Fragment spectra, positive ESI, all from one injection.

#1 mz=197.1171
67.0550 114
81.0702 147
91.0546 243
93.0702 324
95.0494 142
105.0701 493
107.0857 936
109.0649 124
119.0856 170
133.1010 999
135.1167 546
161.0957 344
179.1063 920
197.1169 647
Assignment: C11H16O3, seen as [M+H]+. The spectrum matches Loliolide, CC1(C)CC(O)CC2(C)OC(=O)C=C12 (MSI level 2). Class: Organoheterocyclic compounds / Benzofurans. Collision energy 27.5.
Peak assignments: 81.0702 = C6H9+; 91.0546 = C7H7+; 93.0702 = C7H9+; 95.0494 = C6H7O+; 105.0701 = C8H9+; 107.0857 = C8H11+; 109.0649 = C7H9O+; 119.0856 = C9H11+; 133.1010 = C10H13+; 135.1167 = C10H15+; 161.0957 = C11H13O+; 179.1063 = C11H15O2+; 197.1169 = precursor

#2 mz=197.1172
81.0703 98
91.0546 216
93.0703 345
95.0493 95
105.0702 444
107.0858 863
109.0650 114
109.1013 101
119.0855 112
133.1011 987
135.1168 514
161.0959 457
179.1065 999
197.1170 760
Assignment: Neutral formula C11H16O3 ([M+H]+); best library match Loliolide, SMILES CC1(C)CC(O)CC2(C)OC(=O)C=C12. Stereochemistry is not determined. Belongs to Benzofurans. Collision energy 27.5.
Peak assignments: 81.0703 = C6H9+; 91.0546 = C7H7+; 93.0703 = C7H9+; 95.0493 = C6H7O+; 105.0702 = C8H9+; 107.0858 = C8H11+; 109.0650 = C7H9O+; 109.1013 = C8H13+; 119.0855 = C9H11+; 133.1011 = C10H13+; 135.1168 = C10H15+; 161.0959 = C11H13O+; 179.1065 = C11H15O2+; 197.1170 = precursor

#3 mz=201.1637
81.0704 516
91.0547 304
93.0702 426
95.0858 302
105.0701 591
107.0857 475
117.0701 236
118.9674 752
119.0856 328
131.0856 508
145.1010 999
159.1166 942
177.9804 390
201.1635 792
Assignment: Ion formula C15H21+; adduct and structure open. Confidence 1.00. Collision energy 27.5.
Peak assignments: 81.0704 = C6H9+; 91.0547 = C7H7+; 93.0702 = C7H9+; 95.0858 = C7H11+; 105.0701 = C8H9+; 107.0857 = C8H11+; 117.0701 = C9H9+; 119.0856 = C9H11+; 131.0856 = C10H11+; 145.1010 = C11H13+; 159.1166 = C12H15+; 201.1635 = precursor

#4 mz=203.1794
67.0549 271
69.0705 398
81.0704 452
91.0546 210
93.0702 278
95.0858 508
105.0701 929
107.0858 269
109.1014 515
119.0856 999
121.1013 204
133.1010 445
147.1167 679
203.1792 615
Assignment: Ion formula C15H23+; adduct and structure open. Confidence 1.00. Collision energy 27.5.
Peak assignments: 67.0549 = C5H7+; 69.0705 = C5H9+; 81.0704 = C6H9+; 91.0546 = C7H7+; 93.0702 = C7H9+; 95.0858 = C7H11+; 105.0701 = C8H9+; 107.0858 = C8H11+; 109.1014 = C8H13+; 119.0856 = C9H11+; 121.1013 = C9H13+; 133.1010 = C10H13+; 147.1167 = C11H15+; 203.1792 = precursor

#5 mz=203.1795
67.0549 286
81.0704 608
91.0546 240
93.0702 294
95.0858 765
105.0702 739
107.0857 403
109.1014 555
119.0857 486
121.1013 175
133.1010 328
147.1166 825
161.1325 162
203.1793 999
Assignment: Ion formula C15H23+; adduct and structure open. Confidence 1.00. Collision energy 27.5.
Peak assignments: 67.0549 = C5H7+; 81.0704 = C6H9+; 91.0546 = C7H7+; 93.0702 = C7H9+; 95.0858 = C7H11+; 105.0702 = C8H9+; 107.0857 = C8H11+; 109.1014 = C8H13+; 119.0857 = C9H11+; 121.1013 = C9H13+; 133.1010 = C10H13+; 147.1166 = C11H15+; 161.1325 = C12H17+; 203.1793 = precursor

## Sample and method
Species named by the depositors: Prunus persica
Acquired on: Q Exactive
Study: Reference metabolome of Prunus persica, several tissues, redundant spectra removed
